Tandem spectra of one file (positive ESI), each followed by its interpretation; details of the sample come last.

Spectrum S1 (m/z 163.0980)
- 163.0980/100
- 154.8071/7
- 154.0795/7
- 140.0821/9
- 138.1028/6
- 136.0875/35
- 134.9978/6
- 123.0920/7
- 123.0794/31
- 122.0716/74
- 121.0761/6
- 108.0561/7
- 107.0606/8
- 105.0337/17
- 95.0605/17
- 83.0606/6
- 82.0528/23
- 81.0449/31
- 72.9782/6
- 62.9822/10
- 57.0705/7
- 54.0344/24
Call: Composition C8H11N4+; not identified further. Estimated probability 1.00. RT 417 s.
Peak formulas, by exact mass: 163.0980 C8H11N4+ precursor; 136.0875 C7H10N3+; 123.0920 C7H11N2+; 123.0794 C6H9N3+•; 122.0716 C6H8N3+; 121.0761 C7H9N2+; 108.0561 C5H6N3+; 107.0606 C6H7N2+; 95.0605 C5H7N2+; 83.0606 C4H7N2+; 81.0449 C4H5N2+; 57.0705 C4H9+; 54.0344 C3H4N+

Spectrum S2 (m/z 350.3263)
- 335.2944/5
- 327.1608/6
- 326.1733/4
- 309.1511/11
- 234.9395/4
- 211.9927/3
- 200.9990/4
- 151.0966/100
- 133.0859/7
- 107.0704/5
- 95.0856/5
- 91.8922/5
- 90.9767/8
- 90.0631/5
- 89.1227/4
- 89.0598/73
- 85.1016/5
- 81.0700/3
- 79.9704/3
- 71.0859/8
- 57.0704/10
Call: Ion C19H44NO4+, likely [M+NH4]+ of C19H40O4; structure open. Class: Organooxygen compounds. Estimated probability 0.92. RT 393 s.
Ranked candidates for C19H40O4 [M+NH4]+: 2-[2-(2-tridecoxyethoxy)ethoxy]ethanol, CCCCCCCCCCCCCOCCOCCOCCO 0.50; 2-[2-(2-tridecan-2-yloxyethoxy)ethoxy]ethanol, CCCCCCCCCCCC(C)OCCOCCOCCO 0.09; not listed 0.41
Peak formulas, by exact mass: 151.0966 C6H15O4+; 107.0704 C4H11O3+; 95.0856 C7H11+; 85.1016 C6H13+; 71.0859 C5H11+; 57.0704 C4H9+

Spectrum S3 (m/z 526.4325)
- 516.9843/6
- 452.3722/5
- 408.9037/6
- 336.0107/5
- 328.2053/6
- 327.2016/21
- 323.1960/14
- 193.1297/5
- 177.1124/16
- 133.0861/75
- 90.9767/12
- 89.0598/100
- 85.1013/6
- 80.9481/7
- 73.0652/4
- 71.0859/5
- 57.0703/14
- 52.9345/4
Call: Ion C27H60NO8+, likely [M+NH4]+ of C27H56O8; structure open. Estimated probability 0.94. RT 385 s.
Ranked candidates for C27H56O8 [M+NH4]+: CCCCCCCCCCCCCOCCOCCOCCOCCOCCOCCOCCO 0.19; CCCCCCCCCCCC(C)OCCOCCOCCOCCOCCOCCOCCO (in silico) 0.10; not listed 0.71
Peak formulas, by exact mass: 327.2016 C14H31O8+; 85.1013 C6H13+; 73.0652 C4H9O+; 71.0859 C5H11+; 57.0703 C4H9+

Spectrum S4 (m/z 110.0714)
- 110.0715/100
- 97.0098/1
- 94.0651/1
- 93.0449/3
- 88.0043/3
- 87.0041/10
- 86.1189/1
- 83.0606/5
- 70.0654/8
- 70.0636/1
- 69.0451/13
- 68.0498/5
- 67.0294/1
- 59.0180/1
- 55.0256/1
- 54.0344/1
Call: Composition C5H8N3+; not identified further. Estimated probability 1.00. RT 410 s.
Peak formulas, by exact mass: 110.0715 C5H8N3+ precursor; 93.0449 C5H5N2+; 83.0606 C4H7N2+; 70.0654 C4H8N+; 69.0451 C3H5N2+; 68.0498 C4H6N+; 67.0294 C3H3N2+; 54.0344 C3H4N+

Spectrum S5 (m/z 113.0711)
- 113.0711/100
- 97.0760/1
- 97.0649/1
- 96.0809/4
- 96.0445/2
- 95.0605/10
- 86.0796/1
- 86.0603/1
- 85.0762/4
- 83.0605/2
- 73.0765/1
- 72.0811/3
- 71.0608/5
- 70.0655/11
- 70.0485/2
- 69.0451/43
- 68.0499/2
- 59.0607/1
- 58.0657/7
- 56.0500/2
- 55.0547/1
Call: Ion C5H9N2O+, likely [M+H]+ of C5H8N2O; structure open. Estimated probability 0.85. RT 413 s.
Ranked candidates for C5H8N2O [M+H]+: OCCn1ccnc1 0.25; not listed 0.75
Peak formulas, by exact mass: 113.0711 C5H9N2O+ precursor; 95.0605 C5H7N2+; 85.0762 C4H9N2+; 83.0605 C4H7N2+; 71.0608 C3H7N2+; 70.0655 C4H8N+; 69.0451 C3H5N2+; 58.0657 C3H8N+; 56.0500 C3H6N+

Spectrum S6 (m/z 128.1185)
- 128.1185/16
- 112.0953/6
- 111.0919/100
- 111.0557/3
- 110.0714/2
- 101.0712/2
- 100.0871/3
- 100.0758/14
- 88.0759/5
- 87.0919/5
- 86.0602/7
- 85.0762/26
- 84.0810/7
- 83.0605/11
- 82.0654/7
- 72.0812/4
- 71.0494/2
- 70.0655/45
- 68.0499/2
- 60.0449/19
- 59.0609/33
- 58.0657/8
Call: Composition C6H14N3+; not identified further. Estimated probability 1.00. RT 414 s.
Ranked candidates for C6H13N3 [M+H]+: 2-(2-methyl-4,5-dihydroimidazol-1-yl)ethanamine, CC1=NCCN1CCN 0.10; not listed 0.90
Peak formulas, by exact mass: 128.1185 C6H14N3+ precursor; 111.0919 C6H11N2+; 87.0919 C4H11N2+; 85.0762 C4H9N2+; 84.0810 C5H10N+; 83.0605 C4H7N2+; 82.0654 C5H8N+; 70.0655 C4H8N+; 59.0609 C2H7N2+; 58.0657 C3H8N+

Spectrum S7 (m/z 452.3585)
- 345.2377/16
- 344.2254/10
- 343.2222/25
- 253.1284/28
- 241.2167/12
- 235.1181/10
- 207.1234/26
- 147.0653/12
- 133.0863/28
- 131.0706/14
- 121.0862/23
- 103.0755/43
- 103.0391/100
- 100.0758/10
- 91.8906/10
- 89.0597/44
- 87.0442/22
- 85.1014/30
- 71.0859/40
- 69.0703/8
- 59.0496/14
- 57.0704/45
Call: Ion C23H50NO7+, likely [M+NH4]+ of C23H46O7; structure open. Estimated probability 0.97. RT 365 s.
Ranked candidates for C23H46O7 [M+NH4]+: CCCCCCCCCCCCCOCCOCCOCCOCCOCC(=O)O 0.30; CCCCCCCCCCCCCOC(=O)COCCOCCOCCOCCO 0.18; not listed 0.52
Peak formulas, by exact mass: 253.1284 C10H21O7+; 241.2167 C15H29O2+; 235.1181 C10H19O6+; 207.1234 C9H19O5+; 147.0653 C6H11O4+; 133.0863 C6H13O3+; 131.0706 C6H11O3+; 121.0862 C5H13O3+; 103.0755 C5H11O2+; 103.0391 C4H7O3+; 89.0597 C4H9O2+; 87.0442 C4H7O2+; 85.1014 C6H13+; 71.0859 C5H11+; 69.0703 C5H9+; 59.0496 C3H7O+; 57.0704 C4H9+

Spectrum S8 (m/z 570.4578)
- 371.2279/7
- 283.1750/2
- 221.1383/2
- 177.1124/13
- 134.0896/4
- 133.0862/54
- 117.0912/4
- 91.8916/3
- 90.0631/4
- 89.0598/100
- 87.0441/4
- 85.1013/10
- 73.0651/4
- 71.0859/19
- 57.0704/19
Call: Ion C29H64NO9+, likely [M+NH4]+ of C29H60O9; structure open. Estimated probability 0.93. RT 380 s.
Ranked candidates for C29H60O9 [M+NH4]+: CCCCCCCCCCCC(C)OCCOCCOCCOCCOCCOCCOCCOCCO 0.26; CCCCCCCCCCCCCOCCOCCOCCOCCOCCOCCOCCOCCO 0.14; CCCCCCCCCCC(CC)OCCOCCOCCOCCOCCOCCOCCOCCO (in silico) 0.04; CCCCCCC(CCCCCC)OCCOCCOCCOCCOCCOCCOCCOCCO (in silico) 0.03; not listed 0.53
Peak formulas, by exact mass: 371.2279 C16H35O9+; 177.1124 C8H17O4+; 133.0862 C6H13O3+; 89.0598 C4H9O2+; 87.0441 C4H7O2+; 85.1013 C6H13+; 73.0651 C4H9O+; 71.0859 C5H11+; 57.0704 C4H9+

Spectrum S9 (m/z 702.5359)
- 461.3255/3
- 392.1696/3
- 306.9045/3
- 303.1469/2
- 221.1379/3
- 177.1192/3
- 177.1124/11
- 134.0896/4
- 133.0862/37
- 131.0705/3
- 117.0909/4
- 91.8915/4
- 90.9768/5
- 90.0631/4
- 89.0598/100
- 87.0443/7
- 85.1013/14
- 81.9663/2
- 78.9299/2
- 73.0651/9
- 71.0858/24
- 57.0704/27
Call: Ion C35H76NO12+, likely [M+NH4]+ of C35H72O12; structure open. Class: Organooxygen compounds. Estimated probability 0.94. RT 375 s.
Ranked candidates for C35H72O12 [M+NH4]+: CCCCCCCCCCCCCOCCOCCOCCOCCOCCOCCOCCOCCOCCOCCOCCO 0.30; CC(C)CCCCCCCCCCOCCOCCOCCOCCOCCOCCOCCOCCOCCOCCOCCO 0.08; not listed 0.62
Peak formulas, by exact mass: 177.1124 C8H17O4+; 133.0862 C6H13O3+; 117.0909 C6H13O2+; 89.0598 C4H9O2+; 87.0443 C4H7O2+; 85.1013 C6H13+; 73.0651 C4H9O+; 71.0858 C5H11+; 57.0704 C4H9+

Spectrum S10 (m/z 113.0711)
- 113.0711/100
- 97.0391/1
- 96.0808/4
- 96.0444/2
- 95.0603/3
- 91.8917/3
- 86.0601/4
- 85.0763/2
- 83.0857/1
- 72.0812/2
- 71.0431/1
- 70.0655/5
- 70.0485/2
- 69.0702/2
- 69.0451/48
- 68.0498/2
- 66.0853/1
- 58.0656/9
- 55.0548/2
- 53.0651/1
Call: Ion C5H9N2O+, likely [M+H]+ of C5H8N2O; structure open. Estimated probability 0.81. RT 401 s.
Ranked candidates for C5H8N2O [M+H]+: OCCn1ccnc1 0.24; not listed 0.76
Peak formulas, by exact mass: 113.0711 C5H9N2O+ precursor; 96.0444 C5H6NO+; 95.0603 C5H7N2+; 86.0601 C4H8NO+; 85.0763 C4H9N2+; 70.0655 C4H8N+; 69.0451 C3H5N2+; 58.0656 C3H8N+

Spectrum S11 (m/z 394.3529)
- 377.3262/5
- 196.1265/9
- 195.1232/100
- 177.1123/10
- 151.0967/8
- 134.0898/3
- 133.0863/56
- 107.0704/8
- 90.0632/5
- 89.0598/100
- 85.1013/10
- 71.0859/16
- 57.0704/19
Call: Ion C21H48NO5+, likely [M+NH4]+ of C21H44O5; structure open. Class: Organooxygen compounds. Estimated probability 0.99. RT 384 s.
Ranked candidates for C21H44O5 [M+NH4]+: 2-[2-[2-(2-tridecoxyethoxy)ethoxy]ethoxy]ethanol, CCCCCCCCCCCCCOCCOCCOCCOCCO 0.30; 2-[2-[2-[2-(11-methyldodecoxy)ethoxy]ethoxy]ethoxy]ethanol, CC(C)CCCCCCCCCCOCCOCCOCCOCCO 0.05; not listed 0.65
Peak formulas, by exact mass: 377.3262 C21H45O5+; 195.1232 C8H19O5+; 151.0967 C6H15O4+; 107.0704 C4H11O3+; 85.1013 C6H13+; 71.0859 C5H11+; 57.0704 C4H9+

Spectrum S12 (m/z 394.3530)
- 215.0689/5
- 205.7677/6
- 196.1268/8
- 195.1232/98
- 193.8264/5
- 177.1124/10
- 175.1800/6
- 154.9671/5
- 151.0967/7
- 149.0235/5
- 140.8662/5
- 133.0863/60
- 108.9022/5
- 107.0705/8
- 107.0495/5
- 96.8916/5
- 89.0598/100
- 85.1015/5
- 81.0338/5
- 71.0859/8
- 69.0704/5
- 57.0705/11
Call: Ion C21H48NO5+, likely [M+NH4]+ of C21H44O5; structure open. Class: Organooxygen compounds. Estimated probability 0.95. RT 395 s.
Ranked candidates for C21H44O5 [M+NH4]+: 2-[2-[2-(2-tridecoxyethoxy)ethoxy]ethoxy]ethanol, CCCCCCCCCCCCCOCCOCCOCCOCCO 0.30; 2-[2-[2-[2-(11-methyldodecoxy)ethoxy]ethoxy]ethoxy]ethanol, CC(C)CCCCCCCCCCOCCOCCOCCOCCO 0.05; not listed 0.65
Peak formulas, by exact mass: 195.1232 C8H19O5+; 151.0967 C6H15O4+; 107.0705 C4H11O3+; 107.0495 C7H7O+; 85.1015 C6H13+; 81.0338 C5H5O+; 71.0859 C5H11+; 69.0704 C5H9+; 57.0705 C4H9+

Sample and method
Sample origin: Homo sapiens
Acquired on: Q Exactive
Study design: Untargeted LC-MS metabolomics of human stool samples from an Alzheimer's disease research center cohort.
Material: stool
Project: U19 Stanford ADRC Samples
Keywords: metabolomics, stool samples
